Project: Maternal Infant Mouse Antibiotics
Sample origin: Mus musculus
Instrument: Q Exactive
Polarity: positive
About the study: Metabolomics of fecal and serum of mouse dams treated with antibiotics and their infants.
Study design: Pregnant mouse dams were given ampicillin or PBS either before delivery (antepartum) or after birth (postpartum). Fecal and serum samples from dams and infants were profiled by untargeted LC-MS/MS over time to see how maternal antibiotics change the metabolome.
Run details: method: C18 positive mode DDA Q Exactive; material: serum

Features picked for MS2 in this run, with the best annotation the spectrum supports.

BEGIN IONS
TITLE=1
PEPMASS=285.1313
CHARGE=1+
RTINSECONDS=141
285.131 100 C12H22NaO6+ precursor
163.075 26 C10H11O2+ loss of C2H11NaO4
105.034 13 C7H5O+ loss of C5H17NaO5
205.136 6
164.079 6
87.044 5 C4H7O2+ loss of C8H15NaO4
116.952 5
104.922 4
77.927 4
51.979 4
78.044 4
END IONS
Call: Ion C12H22NaO6+, likely [M+Na]+ of C12H22O6; structure open. This ion alone may not settle the call. Estimated probability 0.92.

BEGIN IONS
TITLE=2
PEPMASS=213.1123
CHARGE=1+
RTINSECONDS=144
137.060 100 C8H9O2+ loss of C3H8O2
109.065 37 C7H9O+ loss of C4H8O3
213.112 35 C11H17O4+ precursor
155.070 27 C8H11O3+ loss of C3H6O
81.070 24 C6H9+ loss of C5H8O4
127.075 14 C7H11O2+ loss of C4H6O2
173.081 14 C8H13O4+ loss of C3H4
111.044 14 C6H7O2+ loss of C5H10O2
93.070 11 C7H9+ loss of C4H8O4
195.138 8
88.076 8
107.085 7 C8H11+ loss of C3H6O4
195.102 7 C11H15O3+ loss of H2O
138.063 7
150.063 7
177.091 6 C11H13O2+ loss of 2 H2O
149.097 6 C10H13O+ loss of CH2O2 + H2O
97.065 6 C6H9O+ loss of C5H8O3
156.074 6
126.128 5
111.081 5 C7H11O+ loss of C4H6O3
153.091 5 C9H13O2+ loss of C2H4O2
END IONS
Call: The ion is C11H17O4+. Estimated probability 1.00.

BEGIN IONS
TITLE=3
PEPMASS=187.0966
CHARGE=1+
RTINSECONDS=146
111.081 100 C7H11O+ loss of C2H4O3
125.096 80 C8H13O+ loss of CH2O3
123.081 79 C8H11O+ loss of CH2O2 + H2O
95.086 67 C7H11+ loss of C2H4O4
137.096 55
153.091 55
163.940 52
119.975 51
109.065 46 C7H9O+ loss of C2H6O3
116.952 37
55.935 33
81.070 31 C6H9+ loss of C3H6O4
93.070 31 C7H9+ loss of C2H6O4
105.935 29
109.101 28 C8H13+ loss of CH2O4
117.960 28
118.967 26
128.951 26
123.946 26
119.086 22
155.107 20
107.086 19 C8H11+ loss of CH4O4
END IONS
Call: Ion C9H15O4+, likely [M+H]+ of C9H14O4; structure open. Estimated probability 0.95.
